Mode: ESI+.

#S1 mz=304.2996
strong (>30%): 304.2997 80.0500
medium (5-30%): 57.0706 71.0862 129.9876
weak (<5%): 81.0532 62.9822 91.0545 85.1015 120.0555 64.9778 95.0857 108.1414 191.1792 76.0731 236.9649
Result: [M]+ of C21H38N: Cetylpyridinium, CCCCCCCCCCCCCCCC[n+]1ccccc1, or an isomer much like it. Class: Pyridines and derivatives. Eluted at 11.3 min.
Candidates for C21H38N [M]+, with the chance of each: Cetylpyridinium, CCCCCCCCCCCCCCCC[n+]1ccccc1: 0.91; not listed: 0.09
Peak assignments: 57.0706 C4H9+; 71.0862 C5H11+; 80.0500 C5H6N+; 85.1015 C6H13+; 91.0545 C7H7+; 304.2997 C21H38N+ precursor

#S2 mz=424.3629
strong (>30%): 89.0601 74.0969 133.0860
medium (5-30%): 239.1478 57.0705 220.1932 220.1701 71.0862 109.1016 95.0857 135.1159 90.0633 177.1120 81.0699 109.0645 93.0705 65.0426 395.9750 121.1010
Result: Ion formula C22H50NO6+; adduct and structure open. Class: Organooxygen compounds. Eluted at 11.3 min.
Peak assignments: 57.0705 C4H9+; 71.0862 C5H11+; 81.0699 C6H9+; 93.0705 C7H9+; 95.0857 C7H11+; 109.0645 C7H9O+; 109.1016 C8H13+; 220.1701 C14H22NO+

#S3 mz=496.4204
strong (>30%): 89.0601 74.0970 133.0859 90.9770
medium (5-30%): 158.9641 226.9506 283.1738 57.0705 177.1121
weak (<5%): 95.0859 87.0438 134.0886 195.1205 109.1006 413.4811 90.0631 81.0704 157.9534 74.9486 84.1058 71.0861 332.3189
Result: Ion formula C26H58NO7+; adduct and structure open. Eluted at 11.2 min.
Peak assignments: 57.0705 C4H9+; 87.0438 C4H7O2+; 95.0859 C7H11+

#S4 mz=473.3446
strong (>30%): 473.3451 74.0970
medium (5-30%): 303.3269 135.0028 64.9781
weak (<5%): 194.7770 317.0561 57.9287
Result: No annotation. Eluted at 11.8 min.

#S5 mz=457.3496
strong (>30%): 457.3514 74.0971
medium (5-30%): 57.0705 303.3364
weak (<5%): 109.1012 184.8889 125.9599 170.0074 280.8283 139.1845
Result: No confident match or formula. Eluted at 11.6 min.

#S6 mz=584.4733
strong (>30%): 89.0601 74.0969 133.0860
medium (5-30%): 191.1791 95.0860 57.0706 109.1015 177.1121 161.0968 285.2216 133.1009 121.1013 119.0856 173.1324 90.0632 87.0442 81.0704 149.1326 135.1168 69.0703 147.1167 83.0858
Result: Ion formula C30H66NO9+; adduct and structure open. Eluted at 11.3 min.
Peak assignments: 57.0706 C4H9+; 69.0703 C5H9+; 81.0704 C6H9+; 83.0858 C6H11+; 87.0442 C4H7O2+; 89.0601 C4H9O2+; 95.0860 C7H11+; 109.1015 C8H13+; 119.0856 C9H11+; 149.1326 C11H17+; 161.0968 C11H13O+; 177.1121 C8H17O4+; 191.1791 C14H23+; 285.2216 C20H29O+

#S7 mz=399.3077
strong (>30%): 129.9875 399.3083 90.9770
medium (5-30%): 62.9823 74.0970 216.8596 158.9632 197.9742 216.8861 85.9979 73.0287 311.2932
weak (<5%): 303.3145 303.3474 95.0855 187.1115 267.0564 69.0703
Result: No confident match or formula. Eluted at 11.8 min.

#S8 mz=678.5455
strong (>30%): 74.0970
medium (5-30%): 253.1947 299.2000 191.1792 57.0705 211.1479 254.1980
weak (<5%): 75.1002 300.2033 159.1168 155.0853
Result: Not annotated. Eluted at 11.4 min.

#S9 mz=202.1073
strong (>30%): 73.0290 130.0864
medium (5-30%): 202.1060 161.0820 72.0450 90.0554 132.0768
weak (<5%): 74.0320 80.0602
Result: Ion formula C9H16NO4+; adduct and structure open. Eluted at 11.3 min.
Peak assignments: 72.0450 C3H6NO+ (C6H10O3 lost); 73.0290 C3H5O2+ (C6H11NO2 lost); 90.0554 C3H8NO2+ (C6H8O2 lost); 130.0864 C6H12NO2+ (C3H4O2 lost); 202.1060 C9H16NO4+ precursor

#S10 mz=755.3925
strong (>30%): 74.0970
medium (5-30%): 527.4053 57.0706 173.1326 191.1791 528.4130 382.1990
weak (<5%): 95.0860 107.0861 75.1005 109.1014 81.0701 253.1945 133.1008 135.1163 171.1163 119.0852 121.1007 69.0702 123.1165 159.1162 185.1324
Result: No confident match or formula. Eluted at 11.2 min.

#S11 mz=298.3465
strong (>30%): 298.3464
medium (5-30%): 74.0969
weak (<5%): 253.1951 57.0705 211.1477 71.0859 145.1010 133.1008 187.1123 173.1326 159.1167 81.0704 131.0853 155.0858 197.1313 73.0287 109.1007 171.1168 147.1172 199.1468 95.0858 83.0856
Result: Ion formula C20H44N+; adduct and structure open. Eluted at 11.6 min.
Peak assignments: 57.0705 C4H9+; 71.0859 C5H11+; 74.0969 C4H12N+; 83.0856 C6H11+; 298.3464 C20H44N+ precursor

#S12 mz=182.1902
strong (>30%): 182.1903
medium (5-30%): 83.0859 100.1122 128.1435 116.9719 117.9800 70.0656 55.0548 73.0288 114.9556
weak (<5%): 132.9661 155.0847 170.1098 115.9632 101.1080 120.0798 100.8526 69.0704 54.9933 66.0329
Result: Ion formula C12H24N+; adduct and structure open. Class: Organonitrogen compounds. Eluted at 11.7 min.
Peak assignments: 55.0548 C4H7+ (C8H17N lost); 69.0704 C5H9+ (C7H15N lost); 70.0656 C4H8N+ (C8H16 lost); 83.0859 C6H11+ (C6H13N lost); 100.1122 C6H14N+ (C6H10 lost); 128.1435 C8H18N+ (C4H6 lost); 182.1903 C12H24N+ precursor

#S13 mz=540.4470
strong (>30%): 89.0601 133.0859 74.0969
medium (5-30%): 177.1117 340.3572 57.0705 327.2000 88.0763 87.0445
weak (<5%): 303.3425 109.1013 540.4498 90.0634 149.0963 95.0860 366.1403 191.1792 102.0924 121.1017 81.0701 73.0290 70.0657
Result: Ion formula C28H62NO8+; adduct and structure open. Class: Organooxygen compounds. Eluted at 11.5 min.
Peak assignments: 57.0705 C4H9+; 87.0445 C4H7O2+; 109.1013 C8H13+; 540.4498 C28H62NO8+ precursor

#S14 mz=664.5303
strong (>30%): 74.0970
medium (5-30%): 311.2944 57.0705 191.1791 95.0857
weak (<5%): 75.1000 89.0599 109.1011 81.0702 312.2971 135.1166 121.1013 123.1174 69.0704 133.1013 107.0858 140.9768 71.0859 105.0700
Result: Unassigned. Eluted at 11.3 min.

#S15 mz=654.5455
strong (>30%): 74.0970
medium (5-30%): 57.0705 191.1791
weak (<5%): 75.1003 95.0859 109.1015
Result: Unknown. Eluted at 11.0 min.

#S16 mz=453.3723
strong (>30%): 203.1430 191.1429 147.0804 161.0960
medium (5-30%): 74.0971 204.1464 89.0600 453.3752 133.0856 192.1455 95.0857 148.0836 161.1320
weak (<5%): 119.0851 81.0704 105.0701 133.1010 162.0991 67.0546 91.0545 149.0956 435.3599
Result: Tentative composition C31H49O2+. Eluted at 11.3 min.
Peak assignments: 81.0704 C6H9+; 95.0857 C7H11+; 105.0701 C8H9+; 119.0851 C9H11+; 147.0804 C10H11O+; 161.0960 C11H13O+; 161.1320 C12H17+; 191.1429 C13H19O+; 203.1430 C14H19O+; 453.3752 C31H49O2+ precursor

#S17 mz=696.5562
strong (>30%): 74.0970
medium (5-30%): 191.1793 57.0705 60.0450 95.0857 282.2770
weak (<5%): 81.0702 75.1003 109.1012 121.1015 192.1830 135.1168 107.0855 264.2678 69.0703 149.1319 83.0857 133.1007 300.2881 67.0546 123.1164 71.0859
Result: Unknown. Eluted at 11.3 min.

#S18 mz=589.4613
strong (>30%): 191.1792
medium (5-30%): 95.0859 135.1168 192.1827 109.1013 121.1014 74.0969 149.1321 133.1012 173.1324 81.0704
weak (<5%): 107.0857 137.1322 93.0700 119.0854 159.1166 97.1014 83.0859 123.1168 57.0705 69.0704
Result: Ion formula C40H61O3+; adduct and structure open. Eluted at 11.8 min.
Peak assignments: 81.0704 C6H9+; 95.0859 C7H11+; 107.0857 C8H11+; 109.1013 C8H13+; 149.1321 C11H17+; 191.1792 C14H23+

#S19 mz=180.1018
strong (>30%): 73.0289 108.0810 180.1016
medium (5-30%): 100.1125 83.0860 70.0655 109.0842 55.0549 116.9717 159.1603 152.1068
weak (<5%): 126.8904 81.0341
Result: Ion formula C10H14NO2+; adduct and structure open. Eluted at 11.7 min.
Peak assignments: 55.0549 C4H7+ (C6H7NO2 lost); 70.0655 C4H8N+ (C6H6O2 lost); 73.0289 C3H5O2+ (C7H9N lost); 81.0341 C5H5O+ (C5H9NO lost); 83.0860 C6H11+ (C4H3NO2 lost); 108.0810 C7H10N+ (C3H4O2 lost); 152.1068 C9H14NO+ (CO lost); 180.1016 C10H14NO2+ precursor

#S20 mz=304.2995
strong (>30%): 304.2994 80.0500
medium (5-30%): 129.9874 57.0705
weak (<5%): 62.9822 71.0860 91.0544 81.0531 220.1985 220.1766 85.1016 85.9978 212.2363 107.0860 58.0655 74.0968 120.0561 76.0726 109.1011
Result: [M]+ of C21H38N: Cetylpyridinium, CCCCCCCCCCCCCCCC[n+]1ccccc1, or an isomer much like it. Eluted at 11.7 min.
Candidates for C21H38N [M]+, with the chance of each: Cetylpyridinium, CCCCCCCCCCCCCCCC[n+]1ccccc1: 0.92; not listed: 0.08
Peak assignments: 57.0705 C4H9+; 71.0860 C5H11+; 80.0500 C5H6N+; 91.0544 C7H7+; 304.2994 C21H38N+ precursor

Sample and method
Source given for the study: environmental samples
Mass spectrometer: Q Exactive HF
Preparation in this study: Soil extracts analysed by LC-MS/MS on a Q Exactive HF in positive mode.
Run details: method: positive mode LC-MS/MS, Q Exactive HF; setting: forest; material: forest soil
Title: Tuebingen Forest Soil Meta-Metabolome
Repository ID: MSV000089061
